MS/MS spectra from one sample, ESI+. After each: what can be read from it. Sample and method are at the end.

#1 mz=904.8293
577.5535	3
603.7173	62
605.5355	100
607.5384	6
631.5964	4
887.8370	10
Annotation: Composition C57H110NO6+; not identified further. (p = 0.99). tR 1718 s.
Assigned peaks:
  605.5355 = C38H71NO4+•

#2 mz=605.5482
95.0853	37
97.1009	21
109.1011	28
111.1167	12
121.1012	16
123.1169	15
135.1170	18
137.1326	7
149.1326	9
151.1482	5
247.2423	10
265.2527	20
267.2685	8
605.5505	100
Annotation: Composition C39H73O4+; not identified further. (p = 0.96). tR 1714 s.
Assigned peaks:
  95.0853 = C7H11+
  97.1009 = C7H13+
  109.1011 = C8H13+
  111.1167 = C8H15+
  121.1012 = C9H13+
  123.1169 = C9H15+
  135.1170 = C10H15+
  137.1326 = C10H17+
  149.1326 = C11H17+
  151.1482 = C11H19+
  247.2423 = C18H31+
  265.2527 = C18H33O+
  267.2685 = C18H35O+
  605.5505 = C39H73O4+ precursor

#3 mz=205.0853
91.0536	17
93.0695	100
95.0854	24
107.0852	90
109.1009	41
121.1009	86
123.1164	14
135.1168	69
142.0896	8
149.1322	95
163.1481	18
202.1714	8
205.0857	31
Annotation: Composition C12H13O3+; not identified further. (p = 0.97). tR 1707 s.
Assigned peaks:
  91.0536 = C7H7+
  93.0695 = C7H9+
  107.0852 = C8H11+ (loss of C4H2O3)
  121.1009 = C9H13+ (loss of C3O3)
  205.0857 = C12H13O3+ precursor

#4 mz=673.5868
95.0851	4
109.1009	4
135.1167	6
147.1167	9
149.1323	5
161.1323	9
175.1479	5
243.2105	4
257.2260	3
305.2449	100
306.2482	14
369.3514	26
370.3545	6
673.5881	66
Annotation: Ion C45H78NaO2+, likely [M+Na]+ of C45H78O2; structure open. Likely class: Steroids and steroid derivatives. (p = 0.97). tR 1739 s.
Assigned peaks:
  135.1167 = C10H15+
  147.1167 = C11H15+
  149.1323 = C11H17+
  161.1323 = C12H17+
  175.1479 = C13H19+
  305.2449 = C18H34NaO2+
  369.3514 = C27H45+
  673.5881 = C45H78NaO2+ precursor

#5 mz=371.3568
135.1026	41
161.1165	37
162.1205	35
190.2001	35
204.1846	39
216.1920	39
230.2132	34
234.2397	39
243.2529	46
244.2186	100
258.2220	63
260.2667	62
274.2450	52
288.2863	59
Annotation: Unknown. tR 1754 s.

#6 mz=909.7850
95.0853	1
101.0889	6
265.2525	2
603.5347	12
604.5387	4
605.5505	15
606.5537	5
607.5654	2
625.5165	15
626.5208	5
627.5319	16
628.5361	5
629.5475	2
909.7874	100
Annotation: Ion C57H106NaO6+, likely [M+Na]+ of C57H106O6; structure open. Likely class: Glycerolipids. (p = 0.94). tR 1721 s.
Assigned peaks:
  95.0853 = C7H11+
  265.2525 = C18H33O+
  603.5347 = C39H71O4+
  605.5505 = C39H73O4+
  625.5165 = C39H70NaO4+
  909.7874 = C57H106NaO6+ precursor

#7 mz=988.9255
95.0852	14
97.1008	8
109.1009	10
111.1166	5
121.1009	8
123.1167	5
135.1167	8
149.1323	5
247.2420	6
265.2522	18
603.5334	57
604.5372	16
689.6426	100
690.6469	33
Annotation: Lipid: TG 60:2 (C63H118O6, [M+NH4]+). Sum composition; the individual chains are not resolved. tR 1859 s.
Assigned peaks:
  95.0852 = C7H11+
  97.1008 = C7H13+
  109.1009 = C8H13+
  111.1166 = C8H15+
  121.1009 = C9H13+
  123.1167 = C9H15+
  135.1167 = C10H15+
  149.1323 = C11H17+
  247.2420 = C18H31+
  265.2522 = C18H33O+
  603.5334 = C39H71O4+
  689.6426 = C45H85O4+

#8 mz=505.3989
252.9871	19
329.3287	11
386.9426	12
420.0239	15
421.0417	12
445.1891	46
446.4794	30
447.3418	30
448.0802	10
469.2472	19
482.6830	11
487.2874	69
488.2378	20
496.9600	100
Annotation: No confident match or formula. tR 1815 s.

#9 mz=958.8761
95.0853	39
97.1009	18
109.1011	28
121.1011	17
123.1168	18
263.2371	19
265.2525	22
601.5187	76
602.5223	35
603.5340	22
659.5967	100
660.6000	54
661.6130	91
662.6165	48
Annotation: triacylglycerol; TG 58:3; C61H112O6; [M+NH4]+. Only the total of carbons and double bonds is known. tR 1760 s.
Assigned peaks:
  95.0853 = C7H11+
  97.1009 = C7H13+
  109.1011 = C8H13+
  121.1011 = C9H13+
  123.1168 = C9H15+
  263.2371 = C18H31O+
  265.2525 = C18H33O+
  601.5187 = C39H69O4+
  603.5340 = C39H71O4+
  659.5967 = C43H79O4+
  661.6130 = C43H81O4+

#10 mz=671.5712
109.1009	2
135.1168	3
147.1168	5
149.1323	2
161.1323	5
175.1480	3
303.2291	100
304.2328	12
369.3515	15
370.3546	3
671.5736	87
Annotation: Tentative: CE 18:2 (C45H76O2, [M+Na]+). The chain is known only by its carbons and double bonds. tR 1706 s.
Assigned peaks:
  161.1323 = C12H17+
  303.2291 = C18H32NaO2+
  369.3515 = C27H45+
  671.5736 = C45H76NaO2+ precursor

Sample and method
Sample origin: Homo sapiens
Sample: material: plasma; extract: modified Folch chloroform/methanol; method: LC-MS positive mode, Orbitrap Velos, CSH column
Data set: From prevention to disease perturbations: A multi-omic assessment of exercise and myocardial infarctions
